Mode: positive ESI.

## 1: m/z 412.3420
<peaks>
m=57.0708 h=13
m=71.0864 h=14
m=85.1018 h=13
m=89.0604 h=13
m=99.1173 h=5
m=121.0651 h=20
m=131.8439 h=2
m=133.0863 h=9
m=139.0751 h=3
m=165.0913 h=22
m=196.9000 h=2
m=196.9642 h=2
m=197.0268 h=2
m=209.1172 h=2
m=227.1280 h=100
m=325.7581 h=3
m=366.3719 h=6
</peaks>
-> C24H46NO4+; most likely C24H42O4 as [M+NH4]+. No structure assigned. Observed at 527 s.
Structure candidates for C24H42O4 [M+NH4]+, most likely first: 2-[2-(2-dodecoxyethoxy)ethoxy]ethoxybenzene, CCCCCCCCCCCCOCCOCCOCCOc1ccccc1 0.26; something else 0.74

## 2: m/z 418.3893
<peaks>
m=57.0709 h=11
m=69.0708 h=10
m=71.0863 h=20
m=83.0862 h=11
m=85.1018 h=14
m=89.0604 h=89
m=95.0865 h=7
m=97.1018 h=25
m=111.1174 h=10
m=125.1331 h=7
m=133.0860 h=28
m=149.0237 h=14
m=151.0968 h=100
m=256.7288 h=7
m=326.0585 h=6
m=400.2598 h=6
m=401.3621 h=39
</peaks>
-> Fragment formulas: 151.0968 C6H15O4+, 97.1018 C7H13+, 71.0863 C5H11+. C24H52NO4+; most likely C24H48O4 as [M+NH4]+. No structure assigned. Class: Organooxygen compounds. Observed at 750 s.
Structure candidates for C24H48O4 [M+NH4]+, most likely first: 2-[2-[2-[(Z)-octadec-9-enoxy]ethoxy]ethoxy]ethanol, CCCCCCCCC=CCCCCCCCCOCCOCCOCCO 0.44; something else 0.56

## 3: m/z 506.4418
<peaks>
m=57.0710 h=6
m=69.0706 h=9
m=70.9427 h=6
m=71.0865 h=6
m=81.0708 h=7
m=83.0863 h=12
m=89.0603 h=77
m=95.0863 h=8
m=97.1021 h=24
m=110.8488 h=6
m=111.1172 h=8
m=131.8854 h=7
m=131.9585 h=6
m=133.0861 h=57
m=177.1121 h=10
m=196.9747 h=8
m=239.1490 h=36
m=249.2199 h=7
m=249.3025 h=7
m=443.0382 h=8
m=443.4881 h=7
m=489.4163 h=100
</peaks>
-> C28H60NO6+; most likely C28H56O6 as [M+NH4]+. No structure assigned. Class: Organooxygen compounds. Observed at 736 s.
Structure candidates for C28H56O6 [M+NH4]+, most likely first: CCCCCCCCC=CCCCCCCCCOCCOCCOCCOCCOCCO 0.49; something else 0.51

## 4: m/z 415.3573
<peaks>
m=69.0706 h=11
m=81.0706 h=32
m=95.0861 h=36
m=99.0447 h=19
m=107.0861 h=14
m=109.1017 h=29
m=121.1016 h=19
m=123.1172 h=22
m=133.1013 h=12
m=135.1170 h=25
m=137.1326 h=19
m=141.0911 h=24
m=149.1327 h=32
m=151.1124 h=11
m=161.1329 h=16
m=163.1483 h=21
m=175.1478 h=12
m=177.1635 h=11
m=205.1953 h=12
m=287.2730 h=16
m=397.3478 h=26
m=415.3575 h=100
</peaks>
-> Fragment formulas: 149.1327 C11H17+, 109.1017 C8H13+, 95.0861 C7H11+, 81.0706 C6H9+. The ion is C28H47O2+. Observed at 760 s.

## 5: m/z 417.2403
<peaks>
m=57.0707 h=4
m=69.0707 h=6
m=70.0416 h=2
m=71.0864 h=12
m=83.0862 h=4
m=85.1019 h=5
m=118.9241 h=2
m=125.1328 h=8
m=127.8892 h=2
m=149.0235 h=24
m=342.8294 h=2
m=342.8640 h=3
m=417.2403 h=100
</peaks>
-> The ion is C26H34NaO3+. Another ion of the same compound would help confirm this. Observed at 779 s.

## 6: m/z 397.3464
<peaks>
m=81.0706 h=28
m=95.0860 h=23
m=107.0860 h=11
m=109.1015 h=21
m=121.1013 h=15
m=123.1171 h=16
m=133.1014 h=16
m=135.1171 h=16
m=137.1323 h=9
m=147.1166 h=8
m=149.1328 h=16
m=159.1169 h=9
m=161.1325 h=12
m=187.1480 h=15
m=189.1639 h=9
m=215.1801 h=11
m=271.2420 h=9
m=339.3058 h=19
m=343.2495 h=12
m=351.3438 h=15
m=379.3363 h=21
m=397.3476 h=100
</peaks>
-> Fragments: 109.1015 C8H13+, 95.0860 C7H11+, 81.0706 C6H9+. The ion is C28H45O+. Observed at 756 s.
Structure candidates, most likely first: CC(=O)CCC=C(C)CCC=C(C)CCC=C(C)CCC=C(C)CCC=C(C)CO as [M+H-H2O]+ 0.06; Vitamin D2, C=C1CCC(O)CC1=CC=C1CCCC2(C)C1CCC2C(C)C=CC(C)C(C)C as [M+H]+ 0.04; something else 0.90

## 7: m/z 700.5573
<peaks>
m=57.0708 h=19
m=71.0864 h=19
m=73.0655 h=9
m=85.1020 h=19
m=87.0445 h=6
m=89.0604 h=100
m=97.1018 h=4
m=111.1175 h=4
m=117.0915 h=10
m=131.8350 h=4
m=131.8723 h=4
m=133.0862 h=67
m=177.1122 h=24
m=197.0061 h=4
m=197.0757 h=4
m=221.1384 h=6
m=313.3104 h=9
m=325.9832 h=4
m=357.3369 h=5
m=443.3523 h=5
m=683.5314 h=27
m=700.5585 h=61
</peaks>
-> Fragment formulas: 133.0862 C6H13O3+, 89.0604 C4H9O2+. C36H78NO11+; most likely C36H74O11 as [M+NH4]+. No structure assigned. Class: Organooxygen compounds. Observed at 695 s.
Structure candidates for C36H74O11 [M+NH4]+, most likely first: CCCCCCCCCCCCCCCCOCCOCCOCCOCCOCCOCCOCCOCCOCCOCCO 0.50; something else 0.50

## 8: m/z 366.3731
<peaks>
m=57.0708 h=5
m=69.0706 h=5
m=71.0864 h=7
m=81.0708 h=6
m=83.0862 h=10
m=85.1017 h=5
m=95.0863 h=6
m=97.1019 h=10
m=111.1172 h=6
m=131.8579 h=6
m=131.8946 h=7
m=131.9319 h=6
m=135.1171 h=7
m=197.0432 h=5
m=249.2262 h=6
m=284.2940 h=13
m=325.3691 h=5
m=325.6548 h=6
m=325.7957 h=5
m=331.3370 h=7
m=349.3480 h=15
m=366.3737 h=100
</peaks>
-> The ion is C24H48NO+. Observed at 615 s.

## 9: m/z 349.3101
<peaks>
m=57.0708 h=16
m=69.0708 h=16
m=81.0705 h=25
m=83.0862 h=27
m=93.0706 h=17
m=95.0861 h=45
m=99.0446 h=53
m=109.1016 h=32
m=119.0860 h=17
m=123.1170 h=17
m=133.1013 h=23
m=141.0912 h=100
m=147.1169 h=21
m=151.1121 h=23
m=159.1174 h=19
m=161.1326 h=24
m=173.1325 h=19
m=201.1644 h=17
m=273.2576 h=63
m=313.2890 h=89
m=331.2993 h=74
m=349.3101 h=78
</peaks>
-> The ion is C23H41O2+. Observed at 600 s.

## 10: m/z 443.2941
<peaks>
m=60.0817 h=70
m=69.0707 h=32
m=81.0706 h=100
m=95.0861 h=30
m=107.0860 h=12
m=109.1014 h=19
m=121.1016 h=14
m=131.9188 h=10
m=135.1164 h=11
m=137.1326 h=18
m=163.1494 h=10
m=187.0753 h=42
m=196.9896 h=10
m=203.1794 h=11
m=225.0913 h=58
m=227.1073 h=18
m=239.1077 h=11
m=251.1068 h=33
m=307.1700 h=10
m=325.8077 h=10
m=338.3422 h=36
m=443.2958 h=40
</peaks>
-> The ion is C31H39O2+. Class: Prenol lipids. Observed at 688 s.

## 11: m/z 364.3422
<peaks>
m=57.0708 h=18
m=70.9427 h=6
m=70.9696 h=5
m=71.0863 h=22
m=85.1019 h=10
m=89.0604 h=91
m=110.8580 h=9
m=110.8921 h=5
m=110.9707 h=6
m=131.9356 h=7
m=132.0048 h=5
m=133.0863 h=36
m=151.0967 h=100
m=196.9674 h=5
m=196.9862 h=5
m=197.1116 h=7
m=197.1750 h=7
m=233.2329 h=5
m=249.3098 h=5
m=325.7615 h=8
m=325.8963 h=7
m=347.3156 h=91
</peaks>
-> C20H46NO4+; most likely C20H42O4 as [M+NH4]+. No structure assigned. Class: Organooxygen compounds. Observed at 591 s.
Structure candidates for C20H42O4 [M+NH4]+, most likely first: 2-[2-(2-tetradecoxyethoxy)ethoxy]ethanol, CCCCCCCCCCCCCCOCCOCCOCCO 0.50; something else 0.50

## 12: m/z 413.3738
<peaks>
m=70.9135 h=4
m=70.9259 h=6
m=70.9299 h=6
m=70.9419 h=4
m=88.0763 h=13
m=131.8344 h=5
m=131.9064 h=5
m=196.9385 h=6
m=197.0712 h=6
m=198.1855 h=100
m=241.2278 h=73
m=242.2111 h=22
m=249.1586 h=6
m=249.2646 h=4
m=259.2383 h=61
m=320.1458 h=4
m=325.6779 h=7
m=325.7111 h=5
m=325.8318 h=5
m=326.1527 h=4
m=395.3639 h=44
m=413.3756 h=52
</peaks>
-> C24H49N2O3+; most likely C24H48N2O3 as [M+H]+. No structure assigned. Class: Fatty Acyls. Observed at 435 s.
Structure candidates for C24H48N2O3 [M+H]+, most likely first: CCCCCCCCCC(=O)NCCN(CCO)C(=O)CCCCCCCCC (in silico) 0.20; something else 0.80

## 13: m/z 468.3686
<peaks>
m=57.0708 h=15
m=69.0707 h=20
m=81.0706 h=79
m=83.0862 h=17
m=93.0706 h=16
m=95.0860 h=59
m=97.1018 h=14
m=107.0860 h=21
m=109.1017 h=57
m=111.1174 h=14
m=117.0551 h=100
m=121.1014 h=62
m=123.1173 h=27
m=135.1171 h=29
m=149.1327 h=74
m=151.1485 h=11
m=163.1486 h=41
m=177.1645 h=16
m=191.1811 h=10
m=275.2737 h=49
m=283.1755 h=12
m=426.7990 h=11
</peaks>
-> Fragment formulas: 149.1327 C11H17+, 121.1014 C9H13+, 117.0551 C5H9O3+, 109.1017 C8H13+, 95.0860 C7H11+, 81.0706 C6H9+. C27H50NO5+; most likely C27H46O5 as [M+NH4]+. No structure assigned. Class: Prenol lipids. Observed at 740 s.

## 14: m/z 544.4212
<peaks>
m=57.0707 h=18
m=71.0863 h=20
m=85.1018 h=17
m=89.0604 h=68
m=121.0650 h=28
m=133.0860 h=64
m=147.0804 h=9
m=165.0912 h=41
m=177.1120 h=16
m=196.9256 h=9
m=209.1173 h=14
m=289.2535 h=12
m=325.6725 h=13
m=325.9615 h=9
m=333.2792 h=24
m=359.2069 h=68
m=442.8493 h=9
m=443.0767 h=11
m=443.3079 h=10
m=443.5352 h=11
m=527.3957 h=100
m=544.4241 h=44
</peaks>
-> C30H58NO7+; most likely C30H54O7 as [M+NH4]+. No structure assigned. Observed at 543 s.

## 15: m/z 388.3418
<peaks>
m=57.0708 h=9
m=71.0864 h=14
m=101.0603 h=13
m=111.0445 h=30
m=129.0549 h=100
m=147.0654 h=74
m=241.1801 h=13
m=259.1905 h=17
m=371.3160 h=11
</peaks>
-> C22H42O4, seen as [M+NH4]+; assigned to Di(2-ethylhexyl) adipate, CCCCC(CC)COC(=O)CCCCC(=O)OCC(CC)CCCC. Class: Fatty Acyls. Observed at 694 s.
Structure candidates for C22H42O4 [M+NH4]+, most likely first: Di(2-ethylhexyl) adipate, CCCCC(CC)COC(=O)CCCCC(=O)OCC(CC)CCCC 0.92; something else 0.08

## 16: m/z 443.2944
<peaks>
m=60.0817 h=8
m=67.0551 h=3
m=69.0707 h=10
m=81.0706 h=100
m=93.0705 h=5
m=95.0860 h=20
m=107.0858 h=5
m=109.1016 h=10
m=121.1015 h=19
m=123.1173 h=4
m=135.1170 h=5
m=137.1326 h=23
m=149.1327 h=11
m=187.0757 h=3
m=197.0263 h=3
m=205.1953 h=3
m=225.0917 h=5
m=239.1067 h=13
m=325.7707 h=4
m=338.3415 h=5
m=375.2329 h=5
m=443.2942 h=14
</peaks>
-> Main product ions: 137.1326 C10H17+, 95.0860 C7H11+, 81.0706 C6H9+. The ion is C31H39O2+. Class: Prenol lipids. Observed at 630 s.

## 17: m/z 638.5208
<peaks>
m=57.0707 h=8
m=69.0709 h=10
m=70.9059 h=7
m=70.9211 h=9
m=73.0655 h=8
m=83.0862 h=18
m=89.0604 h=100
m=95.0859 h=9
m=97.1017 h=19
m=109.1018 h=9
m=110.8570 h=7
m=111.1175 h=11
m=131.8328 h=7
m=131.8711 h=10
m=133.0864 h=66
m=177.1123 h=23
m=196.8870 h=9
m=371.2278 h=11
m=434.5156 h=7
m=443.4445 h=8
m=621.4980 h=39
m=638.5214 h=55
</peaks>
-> Assigned ions: 621.4980 C34H69O9+, 97.1017 C7H13+, 83.0862 C6H11+. C34H72NO9+; most likely C34H68O9 as [M+NH4]+. No structure assigned. Class: Organooxygen compounds. Observed at 723 s.
Structure candidates for C34H68O9 [M+NH4]+, most likely first: CCCCCCCCC=CCCCCCCCCOCCOCCOCCOCCOCCOCCOCCOCCO 0.53; CCCCCCCCC=CCCCCCCCCC(O)COCCOCCOCCOCCOCCOCCOCCO 0.06; something else 0.41

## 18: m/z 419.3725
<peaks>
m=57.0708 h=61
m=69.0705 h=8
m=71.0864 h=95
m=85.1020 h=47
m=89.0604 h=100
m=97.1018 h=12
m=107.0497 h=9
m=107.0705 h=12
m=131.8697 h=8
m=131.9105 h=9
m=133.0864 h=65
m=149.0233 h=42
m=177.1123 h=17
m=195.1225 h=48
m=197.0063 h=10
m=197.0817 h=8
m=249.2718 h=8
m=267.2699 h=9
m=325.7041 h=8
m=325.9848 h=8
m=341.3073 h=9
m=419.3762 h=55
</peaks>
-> C24H51O5+; most likely C24H50O5 as [M+H]+. No structure assigned. Class: Organooxygen compounds. Observed at 728 s.
Structure candidates for C24H50O5 [M+H]+, most likely first: 2-[2-[2-(2-hexadecoxyethoxy)ethoxy]ethoxy]ethanol, CCCCCCCCCCCCCCCCOCCOCCOCCOCCO 0.49; something else 0.51

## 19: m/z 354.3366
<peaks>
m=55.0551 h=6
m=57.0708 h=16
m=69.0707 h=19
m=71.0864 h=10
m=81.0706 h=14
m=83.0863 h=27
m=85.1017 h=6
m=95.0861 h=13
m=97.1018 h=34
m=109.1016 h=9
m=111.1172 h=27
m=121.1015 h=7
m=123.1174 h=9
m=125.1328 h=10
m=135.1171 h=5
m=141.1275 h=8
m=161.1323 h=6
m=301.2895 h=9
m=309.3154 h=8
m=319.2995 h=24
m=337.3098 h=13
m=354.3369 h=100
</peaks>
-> The ion is C22H44NO2+. Observed at 465 s.

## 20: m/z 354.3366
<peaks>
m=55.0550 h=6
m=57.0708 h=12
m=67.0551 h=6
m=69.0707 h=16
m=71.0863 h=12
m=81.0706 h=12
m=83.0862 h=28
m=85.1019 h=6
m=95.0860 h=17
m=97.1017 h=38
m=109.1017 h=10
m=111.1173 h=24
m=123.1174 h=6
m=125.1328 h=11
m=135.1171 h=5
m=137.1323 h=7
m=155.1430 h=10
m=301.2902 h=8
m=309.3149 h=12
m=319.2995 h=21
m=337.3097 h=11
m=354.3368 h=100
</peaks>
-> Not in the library, but it fragments like FA 22:1 amide offset by +15.9949 = +O. Likely C22H43NO2, observed as [M+H]+. Treat the relationship as a lead only. Observed at 485 s.

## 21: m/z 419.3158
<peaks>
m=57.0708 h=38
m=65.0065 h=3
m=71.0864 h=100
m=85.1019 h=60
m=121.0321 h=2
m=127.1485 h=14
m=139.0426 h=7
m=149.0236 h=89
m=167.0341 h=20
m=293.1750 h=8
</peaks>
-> Fragments: 167.0341 C8H7O4+, 149.0236 C8H5O3+, 127.1485 C9H19+, 85.1019 C6H13+, 71.0864 C5H11+, 57.0708 C4H9+. C26H42O4, seen as [M+H]+. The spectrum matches Bis(3,5,5-trimethylhexyl) phthalate, CC(CCOC(=O)c1ccccc1C(=O)OCCC(C)CC(C)(C)C)CC(C)(C)C (MSI level 2). The isomer Diisononyl phthalate (CC(C)CCCCCCOC(=O)c1ccccc1C(=O)OCCCCCCC(C)C) fits about as well. Observed at 764 s.

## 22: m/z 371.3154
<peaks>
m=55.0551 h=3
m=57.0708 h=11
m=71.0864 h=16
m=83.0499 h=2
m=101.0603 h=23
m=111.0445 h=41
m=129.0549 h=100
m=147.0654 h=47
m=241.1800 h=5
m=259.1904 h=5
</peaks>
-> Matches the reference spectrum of Di(2-ethylhexyl) adipate. Formula C22H42O4, ion [M+H]+, structure CCCCC(CC)COC(=O)CCCCC(=O)OCC(CC)CCCC. Compound class: Fatty Acyls. Observed at 698 s.

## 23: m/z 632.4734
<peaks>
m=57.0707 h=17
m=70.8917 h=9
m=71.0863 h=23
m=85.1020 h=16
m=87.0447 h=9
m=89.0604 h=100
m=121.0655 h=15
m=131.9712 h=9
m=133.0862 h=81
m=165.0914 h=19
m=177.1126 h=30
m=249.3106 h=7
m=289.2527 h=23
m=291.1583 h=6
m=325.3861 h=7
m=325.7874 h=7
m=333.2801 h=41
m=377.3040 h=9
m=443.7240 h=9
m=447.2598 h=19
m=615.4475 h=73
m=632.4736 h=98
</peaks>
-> C34H66NO9+; most likely C34H62O9 as [M+NH4]+. No structure assigned. Observed at 511 s.

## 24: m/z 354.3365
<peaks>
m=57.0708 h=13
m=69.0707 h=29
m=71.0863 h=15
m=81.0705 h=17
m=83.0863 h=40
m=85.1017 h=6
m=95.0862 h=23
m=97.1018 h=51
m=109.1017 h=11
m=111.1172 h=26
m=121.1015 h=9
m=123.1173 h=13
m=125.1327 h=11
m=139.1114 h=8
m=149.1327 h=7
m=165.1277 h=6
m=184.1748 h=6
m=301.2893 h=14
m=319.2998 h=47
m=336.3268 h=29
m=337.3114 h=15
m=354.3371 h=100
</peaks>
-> Main product ions: 336.3268 C22H42NO+, 111.1172 C8H15+, 97.1018 C7H13+, 95.0862 C7H11+, 83.0863 C6H11+, 69.0707 C5H9+. The ion is C22H44NO2+. Observed at 527 s.

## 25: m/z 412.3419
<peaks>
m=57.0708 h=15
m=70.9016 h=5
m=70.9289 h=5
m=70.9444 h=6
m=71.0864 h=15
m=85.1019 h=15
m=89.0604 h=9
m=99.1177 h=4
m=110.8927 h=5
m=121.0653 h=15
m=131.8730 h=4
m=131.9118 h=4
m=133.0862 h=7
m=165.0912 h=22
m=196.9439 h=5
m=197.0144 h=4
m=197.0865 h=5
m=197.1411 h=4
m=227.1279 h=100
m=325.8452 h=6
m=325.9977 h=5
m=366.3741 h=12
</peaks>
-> Assigned ions: 227.1279 C12H19O4+, 165.0912 C10H13O2+. C24H46NO4+; most likely C24H42O4 as [M+NH4]+. No structure assigned. Observed at 550 s.
Structure candidates for C24H42O4 [M+NH4]+, most likely first: 2-[2-(2-dodecoxyethoxy)ethoxy]ethoxybenzene, CCCCCCCCCCCCOCCOCCOCCOc1ccccc1 0.12; 2-[2-[2-(4-dodecylphenoxy)ethoxy]ethoxy]ethanol, CCCCCCCCCCCCc1ccc(OCCOCCOCCO)cc1 0.03; something else 0.85

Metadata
Sample origin: Halapricum desulfurican
MS platform: Q Exactive
Study design: Intact polar lipids of haloarchaea isolated from hypersaline lakes were profiled by LC-MS/MS. Each species or strain was run once, so the design compares organisms without replicates.
Sample metadata: strain: HSR12-1; material: archaeal cells, intact polar lipids
Data set: Lipidome of archaea From Hypersaline Lakes1
